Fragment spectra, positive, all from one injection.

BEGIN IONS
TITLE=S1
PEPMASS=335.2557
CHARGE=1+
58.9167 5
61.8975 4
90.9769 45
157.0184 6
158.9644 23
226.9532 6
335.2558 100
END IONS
Unassigned. Observed at 495 s.

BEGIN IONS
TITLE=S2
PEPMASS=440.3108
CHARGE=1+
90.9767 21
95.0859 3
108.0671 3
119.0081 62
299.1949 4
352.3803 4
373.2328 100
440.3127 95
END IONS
Not annotated. Observed at 500 s.

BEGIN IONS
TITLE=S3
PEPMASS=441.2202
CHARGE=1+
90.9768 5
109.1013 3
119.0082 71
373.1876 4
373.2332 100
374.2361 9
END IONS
Not annotated. Observed at 500 s.

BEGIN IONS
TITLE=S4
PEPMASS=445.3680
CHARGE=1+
69.0704 18 C5H9+
81.0701 10 C6H9+
83.0858 10 C6H11+
90.9767 7
97.1013 8 C7H13+
149.0964 8 C10H13O+
163.1127 5 C11H15O+
165.0912 100 C10H13O2+
166.0943 8
205.1232 6 C13H17O2+
208.8583 5
307.3070 6
377.2417 22
427.3595 6 C29H47O2+ (loss of H2O)
END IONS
Composition C29H49O3+; not identified further. (p = 1.00). Observed at 501 s.

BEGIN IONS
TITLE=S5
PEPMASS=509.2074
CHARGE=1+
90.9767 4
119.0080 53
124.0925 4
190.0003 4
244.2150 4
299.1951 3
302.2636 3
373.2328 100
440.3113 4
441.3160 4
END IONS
No annotation. Observed at 501 s.

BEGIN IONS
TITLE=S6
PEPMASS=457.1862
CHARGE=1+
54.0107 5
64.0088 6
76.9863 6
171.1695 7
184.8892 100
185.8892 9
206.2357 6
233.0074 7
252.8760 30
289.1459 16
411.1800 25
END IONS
Not annotated. Observed at 509 s.

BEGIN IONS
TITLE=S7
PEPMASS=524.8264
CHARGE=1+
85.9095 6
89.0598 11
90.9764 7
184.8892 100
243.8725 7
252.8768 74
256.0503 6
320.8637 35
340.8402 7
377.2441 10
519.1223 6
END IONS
Unassigned. Observed at 514 s.

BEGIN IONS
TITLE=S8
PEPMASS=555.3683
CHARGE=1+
81.0701 9 C6H9+
93.0699 5 C7H9+
95.0856 13 C7H11+
107.0855 7 C8H11+
109.1013 11 C8H13+
121.1012 6 C9H13+
123.1168 5 C9H15+
135.1169 6 C10H15+
151.0754 5 C9H11O2+
181.0861 5 C10H13O3+
197.0810 100 C10H13O4+
198.0848 5
231.1023 6 C14H15O3+
237.1125 7 C13H17O4+
END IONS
Composition C34H51O6+; not identified further. (p = 0.94). Observed at 514 s.
